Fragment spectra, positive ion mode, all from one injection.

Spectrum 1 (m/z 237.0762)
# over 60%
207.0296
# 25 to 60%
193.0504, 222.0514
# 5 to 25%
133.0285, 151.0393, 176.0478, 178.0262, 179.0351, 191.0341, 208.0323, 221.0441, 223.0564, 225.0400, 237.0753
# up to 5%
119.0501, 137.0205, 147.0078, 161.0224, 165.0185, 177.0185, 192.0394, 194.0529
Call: C12H13O5+; most likely C12H12O5 as [M+H]+. No structure assigned. Likely class: Coumarins and derivatives. It comes off at 4.8 min.
Assigned peaks: 237.0753 precursor; 221.0441 C11H9O5+ (loss of CH4); 207.0296 C10H7O5+ (loss of C2H6); 193.0504 C10H9O4+ (loss of C2H4O); 191.0341 C10H7O4+ (loss of C2H6O); 179.0351 C9H7O4+ (loss of C3H6O); 151.0393 C8H7O3+ (loss of C4H6O2); 133.0285 C8H5O2+
Possible structures for C12H12O5 [M+H]+ (probability): 5,7,8-Trimethoxycoumarin, COc1cc(OC)c2ccc(=O)oc2c1OC, p=26%; 5,6,7-Trimethoxycoumarin, COc1cc2oc(=O)ccc2c(OC)c1OC, p=14%; 5,6,7-trimethoxyisochromen-1-one, COc1cc2c(=O)occc2c(OC)c1OC, p=3%; none of these, p=57%

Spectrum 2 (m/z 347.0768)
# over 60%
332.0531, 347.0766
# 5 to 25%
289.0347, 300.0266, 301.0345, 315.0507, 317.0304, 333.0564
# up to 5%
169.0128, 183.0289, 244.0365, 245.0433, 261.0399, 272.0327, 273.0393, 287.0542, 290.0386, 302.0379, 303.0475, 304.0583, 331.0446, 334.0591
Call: Formula C17H14O8, ion [M+H]+. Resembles Limocitrin (COc1cc(-c2oc3c(OC)c(O)cc(O)c3c(=O)c2O)ccc1O) but not peak for peak; possibly an isomer. Compound class: Phenylpropanoids and polyketides / Flavonoids. It comes off at 5.0 min.
Assigned peaks: 347.0766 precursor; 332.0531 C16H12O8+•; 317.0304 C15H9O8+ (loss of C2H6); 315.0507 C16H11O7+ (loss of CH4O); 301.0345 C15H9O7+ (loss of C2H6O); 289.0347 C14H9O7+ (loss of C3H6O)

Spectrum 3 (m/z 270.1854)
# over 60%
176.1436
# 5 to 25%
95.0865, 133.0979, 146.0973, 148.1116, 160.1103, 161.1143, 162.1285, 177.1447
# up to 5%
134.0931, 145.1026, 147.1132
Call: C18H24NO+; most likely C18H23NO as [M+H]+. No structure assigned. It comes off at 5.3 min.
Assigned peaks: 176.1436 C12H18N+ (loss of C6H6O); 162.1285 C11H16N+; 148.1116 C10H14N+; 146.0973 C10H12N+; 95.0865 C7H11+

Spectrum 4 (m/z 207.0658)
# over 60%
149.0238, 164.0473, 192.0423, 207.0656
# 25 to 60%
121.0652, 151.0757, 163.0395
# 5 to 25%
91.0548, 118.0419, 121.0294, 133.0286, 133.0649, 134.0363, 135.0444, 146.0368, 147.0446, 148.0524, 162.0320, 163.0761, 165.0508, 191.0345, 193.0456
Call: [M+H]+, C11H10O4, COc1cc(OC)c2ccc(=O)oc2c1, Citropten [level 2]. (Coumarins and derivatives). It comes off at 5.1 min.
Assigned peaks: 207.0656 precursor; 192.0423 C10H8O4+•; 191.0345 C10H7O4+ (loss of CH4); 164.0473 C9H8O3+•; 163.0761 C10H11O2+ (loss of CO2); 163.0395 C9H7O3+ (loss of C2H4O); 162.0320 C9H6O3+•; 151.0757 C9H11O2+ (loss of C2O2); 149.0238 C8H5O3+ (loss of C3H6O); 148.0524 C9H8O2+•; 147.0446 C9H7O2+ (loss of C2H4O2); 135.0444 C8H7O2+ (loss of C3H4O2); 133.0649 C9H9O+ (loss of C2H2O3); 133.0286 C8H5O2+ (loss of C3H6O2); 121.0652 C8H9O+ (loss of C3H2O3); 121.0294 C7H5O2+ (loss of C4H6O2)

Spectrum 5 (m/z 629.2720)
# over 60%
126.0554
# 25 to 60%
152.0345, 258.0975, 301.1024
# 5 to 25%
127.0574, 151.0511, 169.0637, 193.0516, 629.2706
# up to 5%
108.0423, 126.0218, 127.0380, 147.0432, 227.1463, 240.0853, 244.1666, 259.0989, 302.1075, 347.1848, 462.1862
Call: No confident match or formula. It comes off at 4.9 min.

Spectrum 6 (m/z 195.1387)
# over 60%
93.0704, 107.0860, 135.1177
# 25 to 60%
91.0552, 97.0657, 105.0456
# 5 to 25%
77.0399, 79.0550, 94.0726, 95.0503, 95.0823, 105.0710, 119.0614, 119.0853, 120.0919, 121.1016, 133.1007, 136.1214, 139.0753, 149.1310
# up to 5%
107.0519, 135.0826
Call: Ion formula C12H19O2+; adduct and structure open. It comes off at 5.5 min.
Assigned peaks: 139.0753 C8H11O2+ (loss of C4H8); 135.1177 C10H15+ (loss of C2H4O2); 133.1007 C10H13+ (loss of C2H6O2); 121.1016 C9H13+ (loss of C3H6O2); 119.0853 C9H11+ (loss of C3H8O2); 107.0860 C8H11+ (loss of C4H8O2); 105.0710 C8H9+ (loss of C4H10O2); 97.0657 C6H9O+ (loss of C6H10O); 95.0503 C6H7O+; 93.0704 C7H9+; 91.0552 C7H7+; 79.0550 C6H7+

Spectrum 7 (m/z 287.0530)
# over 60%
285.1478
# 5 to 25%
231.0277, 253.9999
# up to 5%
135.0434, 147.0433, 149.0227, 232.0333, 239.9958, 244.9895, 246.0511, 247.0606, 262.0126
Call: Unknown. It comes off at 5.2 min.

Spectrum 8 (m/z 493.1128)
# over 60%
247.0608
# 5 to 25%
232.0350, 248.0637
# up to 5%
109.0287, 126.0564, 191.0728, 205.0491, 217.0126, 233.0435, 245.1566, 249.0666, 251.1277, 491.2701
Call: Ion formula C26H21O10+; adduct and structure open. Likely class: Coumarins and derivatives. It comes off at 5.3 min.
Assigned peaks: 247.0608 C13H11O5+

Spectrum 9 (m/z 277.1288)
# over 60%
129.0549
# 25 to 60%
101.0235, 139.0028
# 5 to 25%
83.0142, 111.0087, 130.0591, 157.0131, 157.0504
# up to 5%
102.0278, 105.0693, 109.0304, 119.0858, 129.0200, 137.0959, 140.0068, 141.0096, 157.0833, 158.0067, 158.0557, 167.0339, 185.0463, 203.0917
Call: C12H21O7+; most likely C12H20O7 as [M+H]+. No structure assigned. It comes off at 4.7 min.
Assigned peaks: 157.0504 C7H9O4+; 129.0549 C6H9O3+; 111.0087 C5H3O3+; 101.0235 C4H5O3+
Possible structures for C12H20O7 [M+H]+ (probability): triethyl 1-hydroxypropane-1,2,3-tricarboxylate, CCOC(=O)CC(C(=O)OCC)C(O)C(=O)OCC, p=10%; none of these, p=90%

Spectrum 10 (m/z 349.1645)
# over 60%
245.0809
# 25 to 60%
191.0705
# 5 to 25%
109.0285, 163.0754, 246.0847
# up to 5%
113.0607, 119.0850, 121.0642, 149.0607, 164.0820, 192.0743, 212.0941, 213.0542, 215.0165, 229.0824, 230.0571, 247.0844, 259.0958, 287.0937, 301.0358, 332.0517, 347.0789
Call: No confident match or formula. It comes off at 5.6 min.

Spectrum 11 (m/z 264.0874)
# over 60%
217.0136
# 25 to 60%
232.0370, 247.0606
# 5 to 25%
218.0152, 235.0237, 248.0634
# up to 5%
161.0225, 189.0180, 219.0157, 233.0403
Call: Putatively Isopimpinellin (C13H10O5, [M+NH4]+): COc1c2ccoc2c(OC)c2oc(=O)ccc12. Class: Phenylpropanoids and polyketides / Coumarins and derivatives. It comes off at 5.2 min.
Assigned peaks: 247.0606 C13H11O5+ (loss of NH3); 232.0370 C12H8O5+•

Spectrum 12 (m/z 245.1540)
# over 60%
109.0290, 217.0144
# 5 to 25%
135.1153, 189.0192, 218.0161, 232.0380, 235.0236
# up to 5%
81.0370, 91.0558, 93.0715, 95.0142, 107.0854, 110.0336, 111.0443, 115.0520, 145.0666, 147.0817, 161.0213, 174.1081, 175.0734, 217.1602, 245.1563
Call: No confident match or formula. It comes off at 5.3 min.

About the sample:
Source given for the study: food metagenome
Instrument: maXis
Study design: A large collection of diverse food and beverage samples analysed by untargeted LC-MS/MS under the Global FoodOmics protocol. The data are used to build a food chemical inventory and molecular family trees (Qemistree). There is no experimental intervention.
Material: dried lemon
Method: dilution 1x
Dataset: GFOP - subsets - Qemistree
Tags: food, global foodomics
